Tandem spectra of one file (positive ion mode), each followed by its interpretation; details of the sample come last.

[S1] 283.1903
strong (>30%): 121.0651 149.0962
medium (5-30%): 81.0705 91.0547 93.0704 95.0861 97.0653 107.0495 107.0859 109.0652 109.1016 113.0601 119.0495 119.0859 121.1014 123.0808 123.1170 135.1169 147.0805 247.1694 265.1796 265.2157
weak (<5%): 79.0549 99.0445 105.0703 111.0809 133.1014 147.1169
Ion formula C16H27O4+; adduct and structure open. tR 9.2 min.
Annotated peaks: m/z 79.0549 C6H7+; m/z 81.0705 C6H9+; m/z 91.0547 C7H7+; m/z 93.0704 C7H9+; m/z 95.0861 C7H11+; m/z 97.0653 C6H9O+; m/z 99.0445 C5H7O2+; m/z 105.0703 C8H9+; m/z 107.0495 C7H7O+; m/z 107.0859 C8H11+; m/z 109.0652 C7H9O+; m/z 109.1016 C8H13+; m/z 111.0809 C7H11O+; m/z 113.0601 C6H9O2+; m/z 119.0495 C8H7O+; m/z 119.0859 C9H11+; m/z 121.0651 C8H9O+; m/z 123.1170 C9H15+; m/z 133.1014 C10H13+; m/z 135.1169 C10H15+; m/z 147.0805 C10H11O+; m/z 147.1169 C11H15+; m/z 149.0962 C10H13O+; m/z 247.1694 C16H23O2+ (2 H2O lost); m/z 265.1796 C16H25O3+ (H2O lost)

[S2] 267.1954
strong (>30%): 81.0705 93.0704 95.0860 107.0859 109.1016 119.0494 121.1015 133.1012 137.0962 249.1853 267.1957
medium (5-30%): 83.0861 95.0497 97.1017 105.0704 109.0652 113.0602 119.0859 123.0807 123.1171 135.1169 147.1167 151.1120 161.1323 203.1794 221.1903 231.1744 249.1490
Ion formula C16H27O3+; adduct and structure open. tR 9.3 min.
Annotated peaks: m/z 81.0705 C6H9+; m/z 83.0861 C6H11+; m/z 93.0704 C7H9+; m/z 95.0497 C6H7O+; m/z 95.0860 C7H11+; m/z 97.1017 C7H13+; m/z 105.0704 C8H9+; m/z 107.0859 C8H11+; m/z 109.0652 C7H9O+; m/z 109.1016 C8H13+; m/z 113.0602 C6H9O2+; m/z 119.0494 C8H7O+; m/z 119.0859 C9H11+; m/z 123.1171 C9H15+; m/z 133.1012 C10H13+; m/z 135.1169 C10H15+; m/z 137.0962 C9H13O+; m/z 147.1167 C11H15+; m/z 151.1120 C10H15O+; m/z 161.1323 C12H17+; m/z 203.1794 C15H23+ (CH2O2 + H2O lost); m/z 221.1903 C15H25O+ (CH2O2 lost); m/z 231.1744 C16H23O+ (2 H2O lost); m/z 249.1853 C16H25O2+ (H2O lost); m/z 267.1957 precursor

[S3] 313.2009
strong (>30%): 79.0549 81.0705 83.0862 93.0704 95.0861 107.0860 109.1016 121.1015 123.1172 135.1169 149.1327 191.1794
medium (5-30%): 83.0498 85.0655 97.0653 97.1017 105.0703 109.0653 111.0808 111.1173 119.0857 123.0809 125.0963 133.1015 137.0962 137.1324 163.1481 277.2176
Best ion formula, uncertain: C17H29O5+. tR 9.3 min.
Annotated peaks: m/z 79.0549 C6H7+; m/z 81.0705 C6H9+; m/z 83.0498 C5H7O+; m/z 83.0862 C6H11+; m/z 85.0655 C5H9O+; m/z 93.0704 C7H9+; m/z 95.0861 C7H11+; m/z 97.0653 C6H9O+; m/z 97.1017 C7H13+; m/z 105.0703 C8H9+; m/z 107.0860 C8H11+; m/z 109.0653 C7H9O+; m/z 109.1016 C8H13+; m/z 111.0808 C7H11O+; m/z 111.1173 C8H15+; m/z 119.0857 C9H11+; m/z 123.1172 C9H15+; m/z 125.0963 C8H13O+; m/z 133.1015 C10H13+; m/z 135.1169 C10H15+; m/z 137.0962 C9H13O+; m/z 137.1324 C10H17+; m/z 149.1327 C11H17+; m/z 163.1481 C12H19+; m/z 191.1794 C14H23+

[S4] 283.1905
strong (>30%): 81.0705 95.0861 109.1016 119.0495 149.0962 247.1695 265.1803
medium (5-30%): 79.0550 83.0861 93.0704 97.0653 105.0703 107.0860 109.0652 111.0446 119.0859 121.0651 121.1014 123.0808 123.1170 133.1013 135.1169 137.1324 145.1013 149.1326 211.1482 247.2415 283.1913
Likely formula C16H26O4 ([M+H]+, ion C16H27O4+). tR 9.3 min.
Annotated peaks: m/z 79.0550 C6H7+; m/z 81.0705 C6H9+; m/z 83.0861 C6H11+; m/z 93.0704 C7H9+; m/z 95.0861 C7H11+; m/z 97.0653 C6H9O+; m/z 105.0703 C8H9+; m/z 107.0860 C8H11+; m/z 109.0652 C7H9O+; m/z 109.1016 C8H13+; m/z 111.0446 C6H7O2+; m/z 119.0495 C8H7O+; m/z 119.0859 C9H11+; m/z 121.0651 C8H9O+; m/z 123.1170 C9H15+; m/z 133.1013 C10H13+; m/z 135.1169 C10H15+; m/z 137.1324 C10H17+; m/z 145.1013 C11H13+; m/z 149.0962 C10H13O+; m/z 149.1326 C11H17+; m/z 211.1482 C16H19+ (H8O4 lost); m/z 247.1695 C16H23O2+ (2 H2O lost); m/z 265.1803 C16H25O3+ (H2O lost); m/z 283.1913 precursor

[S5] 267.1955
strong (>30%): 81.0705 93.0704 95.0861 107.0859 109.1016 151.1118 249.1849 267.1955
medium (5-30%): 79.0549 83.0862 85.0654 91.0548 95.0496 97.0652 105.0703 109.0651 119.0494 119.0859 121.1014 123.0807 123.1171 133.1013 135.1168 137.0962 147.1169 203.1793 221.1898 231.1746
Ion formula C16H27O3+; adduct and structure open. tR 9.4 min.
Annotated peaks: m/z 79.0549 C6H7+; m/z 81.0705 C6H9+; m/z 83.0862 C6H11+; m/z 85.0654 C5H9O+; m/z 91.0548 C7H7+; m/z 93.0704 C7H9+; m/z 95.0496 C6H7O+; m/z 95.0861 C7H11+; m/z 97.0652 C6H9O+; m/z 105.0703 C8H9+; m/z 107.0859 C8H11+; m/z 109.0651 C7H9O+; m/z 109.1016 C8H13+; m/z 119.0494 C8H7O+; m/z 119.0859 C9H11+; m/z 123.1171 C9H15+; m/z 133.1013 C10H13+; m/z 135.1168 C10H15+; m/z 137.0962 C9H13O+; m/z 147.1169 C11H15+; m/z 151.1118 C10H15O+; m/z 203.1793 C15H23+ (CH2O2 + H2O lost); m/z 221.1898 C15H25O+ (CH2O2 lost); m/z 231.1746 C16H23O+ (2 H2O lost); m/z 249.1849 C16H25O2+ (H2O lost); m/z 267.1955 precursor

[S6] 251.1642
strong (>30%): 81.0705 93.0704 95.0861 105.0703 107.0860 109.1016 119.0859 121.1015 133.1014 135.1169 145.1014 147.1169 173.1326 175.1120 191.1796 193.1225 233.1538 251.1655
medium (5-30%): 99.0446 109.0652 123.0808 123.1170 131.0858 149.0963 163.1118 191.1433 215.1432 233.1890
Likely formula C15H22O3 ([M+H]+, ion C15H23O3+). tR 9.4 min.
Annotated peaks: m/z 81.0705 C6H9+; m/z 93.0704 C7H9+; m/z 95.0861 C7H11+; m/z 99.0446 C5H7O2+; m/z 105.0703 C8H9+; m/z 107.0860 C8H11+; m/z 109.0652 C7H9O+; m/z 109.1016 C8H13+; m/z 119.0859 C9H11+; m/z 123.1170 C9H15+; m/z 131.0858 C10H11+; m/z 133.1014 C10H13+; m/z 135.1169 C10H15+; m/z 145.1014 C11H13+; m/z 147.1169 C11H15+; m/z 149.0963 C10H13O+; m/z 163.1118 C11H15O+ (C4H8O2 lost); m/z 173.1326 C13H17+ (C2H6O3 lost); m/z 175.1120 C12H15O+ (C3H8O2 lost); m/z 191.1433 C13H19O+ (C2H4O2 lost); m/z 193.1225 C12H17O2+ (C3H6O lost); m/z 215.1432 C15H19O+ (2 H2O lost); m/z 233.1538 C15H21O2+ (H2O lost); m/z 251.1655 precursor

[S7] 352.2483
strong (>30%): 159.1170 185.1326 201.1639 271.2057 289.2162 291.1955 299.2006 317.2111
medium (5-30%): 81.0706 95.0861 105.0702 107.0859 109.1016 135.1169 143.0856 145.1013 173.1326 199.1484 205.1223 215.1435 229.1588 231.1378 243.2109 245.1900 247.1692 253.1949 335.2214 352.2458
Likely formula C20H30O4 ([M+NH4]+, ion C20H34NO4+). tR 9.4 min.
Annotated peaks: m/z 81.0706 C6H9+; m/z 95.0861 C7H11+; m/z 105.0702 C8H9+; m/z 107.0859 C8H11+; m/z 109.1016 C8H13+; m/z 135.1169 C10H15+; m/z 143.0856 C11H11+; m/z 145.1013 C11H13+; m/z 159.1170 C12H15+; m/z 173.1326 C13H17+; m/z 185.1326 C14H17+; m/z 201.1639 C15H21+; m/z 205.1223 C13H17O2+; m/z 243.2109 C18H27+; m/z 245.1900 C17H25O+; m/z 247.1692 C16H23O2+; m/z 253.1949 C19H25+ (CH9NO4 lost); m/z 271.2057 C19H27O+ (CH7NO3 lost); m/z 289.2162 C19H29O2+ (CH5NO2 lost); m/z 291.1955 C18H27O3+ (C2H7NO lost); m/z 299.2006 C20H27O2+ (2 H2O + NH3 lost); m/z 317.2111 C20H29O3+ (H2O + NH3 lost); m/z 335.2214 C20H31O4+ (NH3 lost); m/z 352.2458 precursor

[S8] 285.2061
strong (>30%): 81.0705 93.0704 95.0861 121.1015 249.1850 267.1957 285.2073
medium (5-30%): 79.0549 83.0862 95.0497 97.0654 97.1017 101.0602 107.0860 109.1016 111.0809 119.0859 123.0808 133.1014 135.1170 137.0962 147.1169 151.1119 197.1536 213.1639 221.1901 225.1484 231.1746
Ion formula C16H29O4+; adduct and structure open. tR 9.4 min.
Annotated peaks: m/z 79.0549 C6H7+; m/z 81.0705 C6H9+; m/z 83.0862 C6H11+; m/z 93.0704 C7H9+; m/z 95.0497 C6H7O+; m/z 95.0861 C7H11+; m/z 97.0654 C6H9O+; m/z 97.1017 C7H13+; m/z 101.0602 C5H9O2+; m/z 107.0860 C8H11+; m/z 109.1016 C8H13+; m/z 111.0809 C7H11O+; m/z 119.0859 C9H11+; m/z 133.1014 C10H13+; m/z 135.1170 C10H15+; m/z 137.0962 C9H13O+; m/z 147.1169 C11H15+; m/z 151.1119 C10H15O+; m/z 197.1536 C12H21O2+ (C4H8O2 lost); m/z 213.1639 C16H21+ (H8O4 lost); m/z 221.1901 C15H25O+ (CH2O2 + H2O lost); m/z 225.1484 C13H21O3+ (C3H8O lost); m/z 231.1746 C16H23O+ (3 H2O lost); m/z 249.1850 C16H25O2+ (2 H2O lost); m/z 267.1957 C16H27O3+ (H2O lost); m/z 285.2073 precursor

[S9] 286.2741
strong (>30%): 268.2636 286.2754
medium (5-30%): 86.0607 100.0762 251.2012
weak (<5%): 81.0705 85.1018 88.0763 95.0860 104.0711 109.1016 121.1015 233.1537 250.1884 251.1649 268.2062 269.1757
Ion formula C17H36NO2+; adduct and structure open. tR 9.4 min.
Annotated peaks: m/z 86.0607 C4H8NO+; m/z 100.0762 C5H10NO+; m/z 104.0711 C4H10NO2+; m/z 268.2636 C17H34NO+ (H2O lost); m/z 286.2754 precursor

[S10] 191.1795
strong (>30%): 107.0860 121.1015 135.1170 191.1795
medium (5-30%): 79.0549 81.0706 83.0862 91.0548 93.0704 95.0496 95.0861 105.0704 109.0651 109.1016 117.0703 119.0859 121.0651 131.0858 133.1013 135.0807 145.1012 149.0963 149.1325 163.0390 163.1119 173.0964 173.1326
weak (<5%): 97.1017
Ion formula C14H23+; adduct and structure open. tR 9.4 min.
Annotated peaks: m/z 79.0549 C6H7+; m/z 81.0706 C6H9+; m/z 83.0862 C6H11+; m/z 91.0548 C7H7+; m/z 93.0704 C7H9+ (C7H14 lost); m/z 95.0861 C7H11+ (C7H12 lost); m/z 97.1017 C7H13+ (C7H10 lost); m/z 105.0704 C8H9+ (C6H14 lost); m/z 107.0860 C8H11+ (C6H12 lost); m/z 109.1016 C8H13+ (C6H10 lost); m/z 119.0859 C9H11+ (C5H12 lost); m/z 133.1013 C10H13+ (C4H10 lost); m/z 135.1170 C10H15+ (C4H8 lost); m/z 149.1325 C11H17+ (C3H6 lost); m/z 191.1795 precursor

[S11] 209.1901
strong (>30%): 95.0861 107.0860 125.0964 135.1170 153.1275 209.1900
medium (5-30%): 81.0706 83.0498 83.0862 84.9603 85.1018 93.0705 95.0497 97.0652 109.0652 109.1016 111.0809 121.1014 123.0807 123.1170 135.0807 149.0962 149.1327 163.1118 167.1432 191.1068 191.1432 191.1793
Ion formula C14H25O+; adduct and structure open. tR 9.4 min.
Annotated peaks: m/z 81.0706 C6H9+; m/z 83.0498 C5H7O+; m/z 83.0862 C6H11+; m/z 85.1018 C6H13+; m/z 93.0705 C7H9+; m/z 95.0497 C6H7O+; m/z 95.0861 C7H11+; m/z 97.0652 C6H9O+; m/z 107.0860 C8H11+; m/z 109.0652 C7H9O+; m/z 109.1016 C8H13+; m/z 111.0809 C7H11O+ (C7H14 lost); m/z 123.1170 C9H15+ (C5H10O lost); m/z 125.0964 C8H13O+ (C6H12 lost); m/z 135.1170 C10H15+ (C4H10O lost); m/z 149.1327 C11H17+ (C3H8O lost); m/z 153.1275 C10H17O+ (C4H8 lost); m/z 167.1432 C11H19O+ (C3H6 lost); m/z 191.1793 C14H23+ (H2O lost); m/z 209.1900 precursor

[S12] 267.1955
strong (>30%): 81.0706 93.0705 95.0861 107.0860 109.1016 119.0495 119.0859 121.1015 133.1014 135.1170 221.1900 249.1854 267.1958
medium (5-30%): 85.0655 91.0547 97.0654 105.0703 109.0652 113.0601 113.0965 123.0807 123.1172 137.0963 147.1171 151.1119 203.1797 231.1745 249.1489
Ion formula C16H27O3+; adduct and structure open. Possibly an in-source product of S8. tR 9.5 min.
Annotated peaks: m/z 81.0706 C6H9+; m/z 85.0655 C5H9O+; m/z 91.0547 C7H7+; m/z 93.0705 C7H9+; m/z 95.0861 C7H11+; m/z 97.0654 C6H9O+; m/z 105.0703 C8H9+; m/z 107.0860 C8H11+; m/z 109.0652 C7H9O+; m/z 109.1016 C8H13+; m/z 113.0601 C6H9O2+; m/z 113.0965 C7H13O+; m/z 119.0495 C8H7O+; m/z 119.0859 C9H11+; m/z 123.1172 C9H15+; m/z 133.1014 C10H13+; m/z 135.1170 C10H15+; m/z 137.0963 C9H13O+; m/z 147.1171 C11H15+; m/z 151.1119 C10H15O+; m/z 203.1797 C15H23+ (CH2O2 + H2O lost); m/z 221.1900 C15H25O+ (CH2O2 lost); m/z 231.1745 C16H23O+ (2 H2O lost); m/z 249.1854 C16H25O2+ (H2O lost); m/z 267.1958 precursor

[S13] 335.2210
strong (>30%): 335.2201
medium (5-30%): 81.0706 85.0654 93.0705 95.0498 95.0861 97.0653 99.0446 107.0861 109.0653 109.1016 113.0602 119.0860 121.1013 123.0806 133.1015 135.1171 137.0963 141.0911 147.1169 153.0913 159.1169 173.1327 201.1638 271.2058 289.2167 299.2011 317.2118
Unknown. tR 9.5 min.

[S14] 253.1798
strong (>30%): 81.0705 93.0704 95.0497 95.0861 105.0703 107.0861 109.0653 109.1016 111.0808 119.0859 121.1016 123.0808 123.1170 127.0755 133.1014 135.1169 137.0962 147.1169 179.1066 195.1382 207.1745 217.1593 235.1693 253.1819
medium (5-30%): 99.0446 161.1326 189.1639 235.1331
Ion formula C15H25O3+; adduct and structure open. tR 9.5 min.
Annotated peaks: m/z 81.0705 C6H9+; m/z 93.0704 C7H9+; m/z 95.0497 C6H7O+; m/z 95.0861 C7H11+; m/z 99.0446 C5H7O2+; m/z 105.0703 C8H9+; m/z 107.0861 C8H11+; m/z 109.0653 C7H9O+; m/z 109.1016 C8H13+; m/z 111.0808 C7H11O+; m/z 119.0859 C9H11+; m/z 123.1170 C9H15+; m/z 127.0755 C7H11O2+; m/z 133.1014 C10H13+; m/z 135.1169 C10H15+; m/z 137.0962 C9H13O+; m/z 147.1169 C11H15+; m/z 161.1326 C12H17+ (C3H8O3 lost); m/z 179.1066 C11H15O2+ (C4H10O lost); m/z 189.1639 C14H21+ (CH2O2 + H2O lost); m/z 195.1382 C12H19O2+ (C3H6O lost); m/z 207.1745 C14H23O+ (CH2O2 lost); m/z 217.1593 C15H21O+ (2 H2O lost); m/z 235.1693 C15H23O2+ (H2O lost); m/z 253.1819 precursor

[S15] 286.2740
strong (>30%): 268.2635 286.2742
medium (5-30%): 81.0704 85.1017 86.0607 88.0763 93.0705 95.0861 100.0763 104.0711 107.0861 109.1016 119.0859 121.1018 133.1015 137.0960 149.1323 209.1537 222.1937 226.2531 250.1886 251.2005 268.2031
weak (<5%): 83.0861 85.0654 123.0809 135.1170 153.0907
Ion formula C17H36NO2+; adduct and structure open. tR 9.5 min.
Annotated peaks: m/z 81.0704 C6H9+; m/z 83.0861 C6H11+; m/z 85.0654 C5H9O+; m/z 85.1017 C6H13+; m/z 86.0607 C4H8NO+; m/z 88.0763 C4H10NO+; m/z 93.0705 C7H9+; m/z 95.0861 C7H11+; m/z 100.0763 C5H10NO+; m/z 104.0711 C4H10NO2+; m/z 107.0861 C8H11+; m/z 109.1016 C8H13+; m/z 119.0859 C9H11+; m/z 133.1015 C10H13+; m/z 135.1170 C10H15+; m/z 137.0960 C9H13O+; m/z 149.1323 C11H17+; m/z 226.2531 C15H32N+ (C2H4O2 lost); m/z 268.2635 C17H34NO+ (H2O lost); m/z 286.2742 precursor

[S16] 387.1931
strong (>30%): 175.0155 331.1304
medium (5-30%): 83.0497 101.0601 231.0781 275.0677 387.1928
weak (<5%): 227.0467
Ion formula C21H32KO4+; adduct and structure open. This ion alone may not settle the call. tR 9.5 min.
Annotated peaks: m/z 83.0497 C5H7O+; m/z 101.0601 C5H9O2+; m/z 175.0155 C8H8KO2+; m/z 227.0467 C12H12KO2+; m/z 231.0781 C12H16KO2+; m/z 275.0677 C13H16KO4+; m/z 331.1304 C17H24KO4+ (C4H8 lost); m/z 387.1928 precursor

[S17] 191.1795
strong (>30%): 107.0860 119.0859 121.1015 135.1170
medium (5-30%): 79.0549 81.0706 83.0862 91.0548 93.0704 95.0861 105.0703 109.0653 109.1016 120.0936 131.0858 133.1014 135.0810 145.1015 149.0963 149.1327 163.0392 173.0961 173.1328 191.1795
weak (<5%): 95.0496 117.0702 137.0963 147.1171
Ion formula C14H23+; adduct and structure open. Possibly formed in the source. tR 9.6 min.
Annotated peaks: m/z 79.0549 C6H7+; m/z 81.0706 C6H9+; m/z 83.0862 C6H11+; m/z 91.0548 C7H7+; m/z 93.0704 C7H9+ (C7H14 lost); m/z 95.0861 C7H11+ (C7H12 lost); m/z 105.0703 C8H9+ (C6H14 lost); m/z 107.0860 C8H11+ (C6H12 lost); m/z 109.1016 C8H13+ (C6H10 lost); m/z 119.0859 C9H11+ (C5H12 lost); m/z 133.1014 C10H13+ (C4H10 lost); m/z 135.1170 C10H15+ (C4H8 lost); m/z 147.1171 C11H15+ (C3H8 lost); m/z 149.1327 C11H17+ (C3H6 lost); m/z 191.1795 precursor

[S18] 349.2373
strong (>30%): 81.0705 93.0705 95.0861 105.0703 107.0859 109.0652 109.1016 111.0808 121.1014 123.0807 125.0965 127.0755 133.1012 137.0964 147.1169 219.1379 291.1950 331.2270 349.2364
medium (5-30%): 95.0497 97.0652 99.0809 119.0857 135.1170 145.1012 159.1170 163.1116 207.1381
Ion formula C21H33O4+; adduct and structure open. tR 9.6 min.
Annotated peaks: m/z 81.0705 C6H9+; m/z 93.0705 C7H9+; m/z 95.0497 C6H7O+; m/z 95.0861 C7H11+; m/z 97.0652 C6H9O+; m/z 99.0809 C6H11O+; m/z 105.0703 C8H9+; m/z 107.0859 C8H11+; m/z 109.0652 C7H9O+; m/z 109.1016 C8H13+; m/z 111.0808 C7H11O+; m/z 119.0857 C9H11+; m/z 125.0965 C8H13O+; m/z 127.0755 C7H11O2+; m/z 133.1012 C10H13+; m/z 135.1170 C10H15+; m/z 137.0964 C9H13O+; m/z 145.1012 C11H13+; m/z 147.1169 C11H15+; m/z 159.1170 C12H15+; m/z 163.1116 C11H15O+; m/z 207.1381 C13H19O2+; m/z 219.1379 C14H19O2+; m/z 331.2270 C21H31O3+ (H2O lost); m/z 349.2364 precursor

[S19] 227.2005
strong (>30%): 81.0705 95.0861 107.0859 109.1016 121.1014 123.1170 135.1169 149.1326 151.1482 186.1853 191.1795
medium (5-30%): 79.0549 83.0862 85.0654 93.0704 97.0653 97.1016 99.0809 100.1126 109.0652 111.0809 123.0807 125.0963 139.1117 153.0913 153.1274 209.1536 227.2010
Likely formula C14H26O2 ([M+H]+, ion C14H27O2+). tR 9.7 min.
Annotated peaks: m/z 79.0549 C6H7+; m/z 81.0705 C6H9+; m/z 83.0862 C6H11+; m/z 85.0654 C5H9O+; m/z 93.0704 C7H9+; m/z 95.0861 C7H11+; m/z 97.0653 C6H9O+; m/z 97.1016 C7H13+; m/z 99.0809 C6H11O+; m/z 107.0859 C8H11+; m/z 109.0652 C7H9O+; m/z 109.1016 C8H13+; m/z 111.0809 C7H11O+; m/z 123.1170 C9H15+; m/z 125.0963 C8H13O+; m/z 139.1117 C9H15O+ (C5H12O lost); m/z 149.1326 C11H17+ (C3H10O2 lost); m/z 151.1482 C11H19+ (C3H8O2 lost); m/z 153.1274 C10H17O+ (C4H10O lost); m/z 191.1795 C14H23+ (2 H2O lost); m/z 227.2010 precursor

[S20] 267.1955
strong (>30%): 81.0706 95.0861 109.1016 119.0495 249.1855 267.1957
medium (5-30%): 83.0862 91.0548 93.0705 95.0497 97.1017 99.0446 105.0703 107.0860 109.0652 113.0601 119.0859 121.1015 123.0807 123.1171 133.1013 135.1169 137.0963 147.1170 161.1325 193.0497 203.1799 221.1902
Ion formula C16H27O3+; adduct and structure open. tR 9.7 min.
Annotated peaks: m/z 81.0706 C6H9+; m/z 83.0862 C6H11+; m/z 91.0548 C7H7+; m/z 93.0705 C7H9+; m/z 95.0497 C6H7O+; m/z 95.0861 C7H11+; m/z 97.1017 C7H13+; m/z 99.0446 C5H7O2+; m/z 105.0703 C8H9+; m/z 107.0860 C8H11+; m/z 109.0652 C7H9O+; m/z 109.1016 C8H13+; m/z 113.0601 C6H9O2+; m/z 119.0495 C8H7O+; m/z 119.0859 C9H11+; m/z 123.1171 C9H15+; m/z 133.1013 C10H13+; m/z 135.1169 C10H15+; m/z 137.0963 C9H13O+; m/z 147.1170 C11H15+; m/z 161.1325 C12H17+; m/z 203.1799 C15H23+ (CH2O2 + H2O lost); m/z 221.1902 C15H25O+ (CH2O2 lost); m/z 249.1855 C16H25O2+ (H2O lost); m/z 267.1957 precursor

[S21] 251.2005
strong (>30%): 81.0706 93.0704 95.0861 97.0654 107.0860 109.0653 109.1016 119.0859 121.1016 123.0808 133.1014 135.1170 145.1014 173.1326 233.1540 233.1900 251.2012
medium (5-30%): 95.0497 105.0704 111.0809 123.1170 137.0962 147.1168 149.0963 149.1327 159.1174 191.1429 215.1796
Ion formula C16H27O2+; adduct and structure open. tR 9.7 min.
Annotated peaks: m/z 81.0706 C6H9+; m/z 93.0704 C7H9+; m/z 95.0497 C6H7O+; m/z 95.0861 C7H11+; m/z 97.0654 C6H9O+; m/z 105.0704 C8H9+; m/z 107.0860 C8H11+; m/z 109.0653 C7H9O+; m/z 109.1016 C8H13+; m/z 111.0809 C7H11O+; m/z 119.0859 C9H11+; m/z 123.1170 C9H15+; m/z 133.1014 C10H13+; m/z 135.1170 C10H15+; m/z 137.0962 C9H13O+; m/z 147.1168 C11H15+; m/z 149.0963 C10H13O+; m/z 149.1327 C11H17+; m/z 173.1326 C13H17+ (C3H10O2 lost); m/z 191.1429 C13H19O+ (C3H8O lost); m/z 215.1796 C16H23+ (2 H2O lost); m/z 233.1900 C16H25O+ (H2O lost); m/z 251.2012 precursor

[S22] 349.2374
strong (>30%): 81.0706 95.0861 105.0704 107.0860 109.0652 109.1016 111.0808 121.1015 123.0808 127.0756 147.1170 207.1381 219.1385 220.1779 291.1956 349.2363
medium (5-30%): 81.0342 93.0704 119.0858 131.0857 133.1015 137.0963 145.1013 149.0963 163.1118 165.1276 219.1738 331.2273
Ion formula C21H33O4+; adduct and structure open. tR 9.7 min.
Annotated peaks: m/z 81.0342 C5H5O+; m/z 81.0706 C6H9+; m/z 93.0704 C7H9+; m/z 95.0861 C7H11+; m/z 105.0704 C8H9+; m/z 107.0860 C8H11+; m/z 109.0652 C7H9O+; m/z 109.1016 C8H13+; m/z 111.0808 C7H11O+; m/z 119.0858 C9H11+; m/z 127.0756 C7H11O2+; m/z 131.0857 C10H11+; m/z 133.1015 C10H13+; m/z 137.0963 C9H13O+; m/z 145.1013 C11H13+; m/z 147.1170 C11H15+; m/z 149.0963 C10H13O+; m/z 163.1118 C11H15O+; m/z 165.1276 C11H17O+; m/z 207.1381 C13H19O2+; m/z 219.1385 C14H19O2+; m/z 291.1956 C18H27O3+ (C3H6O lost); m/z 331.2273 C21H31O3+ (H2O lost); m/z 349.2363 precursor

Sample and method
Source given for the study: Lingulodinium
Mass spectrometer: Q Exactive
Run details: method: positive mode; material: sea spray aerosol (PPL extracted); setting: coastal pier, red tide bloom
Title: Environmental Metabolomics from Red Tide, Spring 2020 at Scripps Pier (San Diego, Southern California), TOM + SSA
